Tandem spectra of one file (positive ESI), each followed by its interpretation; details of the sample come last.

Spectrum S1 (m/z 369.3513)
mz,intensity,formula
109.101,4,C8H13+
119.086,4,C9H11+
133.101,4,C10H13+
135.117,8,C10H15+
147.116,14,C11H15+
149.132,5,C11H17+
161.132,14,C12H17+
175.147,6,C13H19+
189.163,4,C14H21+
215.178,5,C16H23+
243.210,4,C18H27+
257.226,4,C19H29+
259.242,4,C19H31+
369.351,100,C27H45+ (precursor)
The ion is C27H45+. Likely class: Steroids and steroid derivatives. RT = 10.7 min

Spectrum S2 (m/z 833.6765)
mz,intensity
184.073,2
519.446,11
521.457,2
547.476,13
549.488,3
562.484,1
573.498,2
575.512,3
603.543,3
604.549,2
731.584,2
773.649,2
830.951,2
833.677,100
Unknown. RT = 9.9 min

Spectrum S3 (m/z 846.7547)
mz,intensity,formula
547.471,99,C35H63O4+
549.488,14,C35H65O4+
575.503,100,C37H67O4+
601.519,9,C39H69O4+
603.535,40,C39H71O4+
829.728,10,C53H97O6+ (NH3 lost)
846.754,77,C53H100NO6+ (precursor)
Lipid: TG 50:3 (C53H96O6, [M+NH4]+). RT = 10.1 min

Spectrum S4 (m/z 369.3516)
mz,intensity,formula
95.087,11,
109.102,11,C8H13+
119.086,12,C9H11+
133.101,14,C10H13+
135.117,27,C10H15+
147.117,46,C11H15+
149.132,17,C11H17+
161.133,44,C12H17+
175.148,19,C13H19+
215.179,15,C16H23+
243.211,15,C18H27+
259.242,13,C19H31+
287.274,11,C21H35+ (C6H10 lost)
369.352,100,C27H45+ (precursor)
The ion is C27H45+. Likely class: Steroids and steroid derivatives. RT = 11.0 min

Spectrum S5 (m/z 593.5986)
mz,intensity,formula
309.327,42,C20H41N2+
310.311,64,C20H40NO+
327.338,40,C20H43N2O+
338.342,3,C22H44NO+
575.588,4,C38H75N2O+ (H2O lost)
593.598,100,C38H77N2O2+ (precursor)
The ion is C38H77N2O2+. RT = 8.2 min

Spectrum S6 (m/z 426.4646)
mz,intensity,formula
272.294,9,C17H38NO+
282.314,4,C19H40N+
300.323,11,C19H42NO+
310.347,6,C21H44N+
328.357,26,C21H46NO+ (C7H14 lost)
338.375,9,
344.982,6,
356.387,87,C23H50NO+ (C5H10 lost)
409.275,5,
426.465,100,C28H60NO+ (precursor)
The ion is C28H60NO+. RT = 9.7 min

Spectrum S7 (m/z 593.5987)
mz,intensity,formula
309.326,44,C20H41N2+
310.311,66,C20H40NO+
327.337,43,C20H43N2O+
338.342,3,C22H44NO+
575.587,3,C38H75N2O+ (H2O lost)
593.597,100,C38H77N2O2+ (precursor)
The ion is C38H77N2O2+. Likely class: Fatty Acyls. RT = 8.4 min

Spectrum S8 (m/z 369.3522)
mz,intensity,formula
95.086,3,C7H11+
119.085,3,C9H11+
133.100,3,C10H13+
135.116,7,C10H15+
147.116,11,C11H15+
149.132,4,C11H17+
161.132,10,C12H17+
175.147,5,C13H19+
215.178,4,C16H23+
243.210,4,C18H27+
257.226,3,C19H29+
259.242,3,C19H31+
287.272,3,C21H35+ (C6H10 lost)
369.352,100,C27H45+ (precursor)
The ion is C27H45+. RT = 11.3 min

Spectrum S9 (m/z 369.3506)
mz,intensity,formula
81.071,4,
95.087,5,
109.102,4,C8H13+
119.086,4,C9H11+
133.101,5,C10H13+
135.116,8,C10H15+
147.116,15,C11H15+
149.132,5,C11H17+
161.132,14,C12H17+
175.147,6,C13H19+
189.163,4,C14H21+
215.179,5,C16H23+
243.210,4,C18H27+
369.352,100,C27H45+ (precursor)
The ion is C27H45+. Likely class: Steroids and steroid derivatives. RT = 10.5 min

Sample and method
Organism: Homo sapiens
Sample metadata: genotype: GCKR knockdown; dose: 200 uM; time: 24 h; treatment: oleic acid; method: QTOF positive mode; strain: Huh7 Lok cell line; medium: delipidated serum DMEM; material: cells
Study: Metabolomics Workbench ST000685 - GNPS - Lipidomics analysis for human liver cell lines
